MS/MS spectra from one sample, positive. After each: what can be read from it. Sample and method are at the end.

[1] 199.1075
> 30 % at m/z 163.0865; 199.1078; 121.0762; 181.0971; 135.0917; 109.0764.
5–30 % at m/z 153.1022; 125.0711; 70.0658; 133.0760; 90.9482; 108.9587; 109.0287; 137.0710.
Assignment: C9H15N2O3+; most likely C9H14N2O3 as [M+H]+. No structure assigned. Retention 4.9 min.
Candidates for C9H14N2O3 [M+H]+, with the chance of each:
2-Methyl-3-(2',3',4'-trihydroxybutyl)pyrazine, Cc1nccnc1CC(O)C(O)CO 0.26
4-(6-methylpyrazin-2-yl)butane-1,2,3-triol, Cc1cncc(CC(O)C(O)CO)n1 0.22
not listed 0.52
Peak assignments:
m/z 70.0658 C4H8N+
m/z 109.0287 C6H5O2+
m/z 109.0764 C6H9N2+
m/z 121.0762 C7H9N2+
m/z 125.0711 C6H9N2O+
m/z 133.0760 C8H9N2+
m/z 135.0917 C8H11N2+
m/z 137.0710 C7H9N2O+
m/z 153.1022 C8H13N2O+
m/z 163.0865 C9H11N2O+
m/z 181.0971 C9H13N2O2+
m/z 199.1078 C9H15N2O3+ (precursor)

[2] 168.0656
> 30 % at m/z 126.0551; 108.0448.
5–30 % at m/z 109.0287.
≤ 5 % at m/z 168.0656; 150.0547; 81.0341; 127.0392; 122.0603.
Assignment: Ion formula C8H10NO3+; adduct and structure open. Retention 5.2 min.
Peak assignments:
m/z 108.0448 C6H6NO+
m/z 109.0287 C6H5O2+
m/z 126.0551 C6H8NO2+
m/z 168.0656 C8H10NO3+ (precursor)

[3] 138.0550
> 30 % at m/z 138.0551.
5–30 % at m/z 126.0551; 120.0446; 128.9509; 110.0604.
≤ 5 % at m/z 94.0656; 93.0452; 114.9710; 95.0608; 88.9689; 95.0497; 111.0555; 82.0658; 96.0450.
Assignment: Ion formula C7H8NO2+; adduct and structure open. Retention 5.3 min.
Peak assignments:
m/z 82.0658 C5H8N+
m/z 94.0656 C6H8N+
m/z 95.0497 C6H7O+
m/z 110.0604 C6H8NO+
m/z 120.0446 C7H6NO+
m/z 138.0551 C7H8NO2+ (precursor)

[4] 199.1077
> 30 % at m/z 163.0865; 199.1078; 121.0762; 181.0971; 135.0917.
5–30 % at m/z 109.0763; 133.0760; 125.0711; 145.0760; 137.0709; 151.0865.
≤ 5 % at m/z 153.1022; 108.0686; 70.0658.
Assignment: C9H15N2O3+; most likely C9H14N2O3 as [M+H]+. No structure assigned. Retention 5.3 min.
Candidates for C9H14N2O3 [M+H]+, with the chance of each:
2-Methyl-3-(2',3',4'-trihydroxybutyl)pyrazine, Cc1nccnc1CC(O)C(O)CO 0.26
4-(6-methylpyrazin-2-yl)butane-1,2,3-triol, Cc1cncc(CC(O)C(O)CO)n1 0.22
not listed 0.52
Peak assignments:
m/z 109.0763 C6H9N2+
m/z 121.0762 C7H9N2+
m/z 125.0711 C6H9N2O+
m/z 133.0760 C8H9N2+
m/z 135.0917 C8H11N2+
m/z 137.0709 C7H9N2O+
m/z 145.0760 C9H9N2+
m/z 151.0865 C8H11N2O+
m/z 163.0865 C9H11N2O+
m/z 181.0971 C9H13N2O2+
m/z 199.1078 C9H15N2O3+ (precursor)

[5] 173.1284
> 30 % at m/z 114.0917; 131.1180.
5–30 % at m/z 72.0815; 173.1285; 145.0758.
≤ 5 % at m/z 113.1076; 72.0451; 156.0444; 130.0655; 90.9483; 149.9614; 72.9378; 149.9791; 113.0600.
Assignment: C8H16N2O2, seen as [M+H]+. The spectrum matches N-(4-acetamidobutyl)acetamide, C(C)(=O)NCCCCNC(C)=O (MSI level 2). No standard was run, so an isomer is possible. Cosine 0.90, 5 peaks. Retention 5.3 min.
Peak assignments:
m/z 72.0451 C3H6NO+
m/z 72.0815 C4H10N+
m/z 113.1076 C6H13N2+
m/z 114.0917 C6H12NO+
m/z 131.1180 C6H15N2O+
m/z 173.1285 C8H17N2O2+ (precursor)

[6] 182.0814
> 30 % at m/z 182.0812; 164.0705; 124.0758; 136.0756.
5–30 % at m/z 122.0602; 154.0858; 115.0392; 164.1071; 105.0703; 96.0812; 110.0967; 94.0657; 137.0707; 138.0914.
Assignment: C9H12NO3+; most likely C9H11NO3 as [M+H]+. No structure assigned. Retention 5.5 min.
Peak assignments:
m/z 94.0657 C6H8N+
m/z 96.0812 C6H10N+
m/z 105.0703 C8H9+
m/z 110.0967 C7H12N+
m/z 115.0392 C5H7O3+
m/z 122.0602 C7H8NO+
m/z 124.0758 C7H10NO+
m/z 136.0756 C8H10NO+
m/z 138.0914 C8H12NO+
m/z 154.0858 C8H12NO2+
m/z 164.0705 C9H10NO2+
m/z 182.0812 C9H12NO3+ (precursor)

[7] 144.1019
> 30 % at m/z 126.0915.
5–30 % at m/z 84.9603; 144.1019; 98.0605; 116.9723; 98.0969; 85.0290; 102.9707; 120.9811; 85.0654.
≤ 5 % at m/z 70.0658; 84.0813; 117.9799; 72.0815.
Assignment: Ion formula C7H14NO2+; adduct and structure open. Retention 5.5 min.
Peak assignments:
m/z 70.0658 C4H8N+
m/z 84.0813 C5H10N+
m/z 85.0290 C4H5O2+
m/z 85.0654 C5H9O+
m/z 98.0605 C5H8NO+
m/z 98.0969 C6H12N+
m/z 126.0915 C7H12NO+
m/z 144.1019 C7H14NO2+ (precursor)

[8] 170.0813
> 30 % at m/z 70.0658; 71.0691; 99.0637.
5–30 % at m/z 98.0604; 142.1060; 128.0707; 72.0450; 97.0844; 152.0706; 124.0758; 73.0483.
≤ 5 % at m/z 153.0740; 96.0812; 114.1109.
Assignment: Ion formula C8H12NO3+; adduct and structure open. Retention 5.5 min.
Peak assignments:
m/z 70.0658 C4H8N+
m/z 72.0450 C3H6NO+
m/z 96.0812 C6H10N+
m/z 98.0604 C5H8NO+
m/z 124.0758 C7H10NO+
m/z 128.0707 C6H10NO2+
m/z 152.0706 C8H10NO2+

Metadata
MS platform: Q Exactive
Run type: medium control
Medium: YMS
Extract: methanol
Title: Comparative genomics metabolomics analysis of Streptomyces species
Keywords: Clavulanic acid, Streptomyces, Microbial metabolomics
